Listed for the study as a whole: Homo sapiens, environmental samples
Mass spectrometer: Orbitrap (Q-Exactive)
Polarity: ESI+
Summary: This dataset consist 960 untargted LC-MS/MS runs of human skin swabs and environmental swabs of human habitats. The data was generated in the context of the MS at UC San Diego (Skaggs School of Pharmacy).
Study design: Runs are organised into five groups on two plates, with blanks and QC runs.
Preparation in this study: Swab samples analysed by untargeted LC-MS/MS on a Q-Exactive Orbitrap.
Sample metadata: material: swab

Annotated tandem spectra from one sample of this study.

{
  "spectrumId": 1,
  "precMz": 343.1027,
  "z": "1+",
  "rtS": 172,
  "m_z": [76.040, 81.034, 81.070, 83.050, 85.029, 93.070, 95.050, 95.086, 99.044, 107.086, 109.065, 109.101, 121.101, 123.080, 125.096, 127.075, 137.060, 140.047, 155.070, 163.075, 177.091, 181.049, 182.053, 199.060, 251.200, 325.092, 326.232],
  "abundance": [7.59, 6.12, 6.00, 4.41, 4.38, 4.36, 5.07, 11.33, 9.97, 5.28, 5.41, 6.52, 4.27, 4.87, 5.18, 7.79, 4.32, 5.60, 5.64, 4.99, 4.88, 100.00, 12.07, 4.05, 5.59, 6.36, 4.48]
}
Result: C15H19O9+; most likely C15H18O9 as [M+H]+. No structure assigned. (p = 0.75).
Peak assignments: 325.092 C15H17O8+ loss of H2O; 199.060 C9H11O5+; 181.049 C9H9O4+; 177.091 C11H13O2+; 163.075 C10H11O2+; 155.070 C8H11O3+; 137.060 C8H9O2+; 127.075 C7H11O2+; 109.101 C8H13+; 109.065 C7H9O+; 107.086 C8H11+; 99.044 C5H7O2+; 95.086 C7H11+; 95.050 C6H7O+; 93.070 C7H9+; 85.029 C4H5O2+; 83.050 C5H7O+; 81.070 C6H9+; 81.034 C5H5O+

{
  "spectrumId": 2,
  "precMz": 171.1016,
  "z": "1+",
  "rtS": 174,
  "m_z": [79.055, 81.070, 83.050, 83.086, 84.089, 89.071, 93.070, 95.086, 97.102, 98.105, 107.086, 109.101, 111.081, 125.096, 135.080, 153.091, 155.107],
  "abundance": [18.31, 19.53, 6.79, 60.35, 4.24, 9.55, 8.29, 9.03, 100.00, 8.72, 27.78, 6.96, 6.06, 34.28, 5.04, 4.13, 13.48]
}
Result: Composition C9H15O3+; not identified further. (p = 1.00).
Peak assignments: 153.091 C9H13O2+ loss of H2O; 111.081 C7H11O+ loss of C2H4O2; 109.101 C8H13+ loss of CH2O3; 107.086 C8H11+ loss of CH2O2 + H2O; 97.102 C7H13+ loss of C2H2O3; 95.086 C7H11+ loss of C2H4O3; 93.070 C7H9+ loss of C2H6O3; 83.086 C6H11+ loss of C3H4O3; 83.050 C5H7O+ loss of C4H8O2; 81.070 C6H9+ loss of C3H6O3; 79.055 C6H7+ loss of C3H8O3

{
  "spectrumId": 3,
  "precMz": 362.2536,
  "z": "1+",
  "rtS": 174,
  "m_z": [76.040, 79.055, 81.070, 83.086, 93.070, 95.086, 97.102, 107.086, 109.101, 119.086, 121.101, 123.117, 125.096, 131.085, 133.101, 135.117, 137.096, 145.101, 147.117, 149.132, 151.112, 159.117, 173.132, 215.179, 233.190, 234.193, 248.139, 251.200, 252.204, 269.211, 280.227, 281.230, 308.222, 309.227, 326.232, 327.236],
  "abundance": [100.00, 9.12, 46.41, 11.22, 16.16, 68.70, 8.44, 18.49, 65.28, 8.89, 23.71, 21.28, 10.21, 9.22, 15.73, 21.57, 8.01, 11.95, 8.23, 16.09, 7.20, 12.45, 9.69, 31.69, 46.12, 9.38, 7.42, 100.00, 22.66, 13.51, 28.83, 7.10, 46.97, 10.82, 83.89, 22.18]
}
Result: C18H36NO6+; most likely C18H35NO6 as [M+H]+. No structure assigned. Likely class: Carboxylic acids and derivatives. (p = 0.99).
Candidates for C18H35NO6 [M+H]+, with the chance of each: O=C(O)CNC(=O)CCCCCCCC(O)C(O)CCCCCCO (in silico), p=16%; not listed, p=84%
Peak assignments: 326.232 C18H32NO4+ loss of 2 H2O; 308.222 C18H30NO3+ loss of 3 H2O; 280.227 C17H30NO2+ loss of CH6O4; 269.211 C16H29O3+ loss of C2H7NO3; 251.200 C16H27O2+; 233.190 C16H25O+; 215.179 C16H23+; 173.132 C13H17+; 159.117 C12H15+; 151.112 C10H15O+; 149.132 C11H17+; 147.117 C11H15+; 145.101 C11H13+; 137.096 C9H13O+; 135.117 C10H15+; 133.101 C10H13+; 131.085 C10H11+; 123.117 C9H15+; 119.086 C9H11+; 109.101 C8H13+; 107.086 C8H11+; 97.102 C7H13+; 95.086 C7H11+; 93.070 C7H9+; 83.086 C6H11+; 81.070 C6H9+; 79.055 C6H7+; 76.040 C2H6NO2+
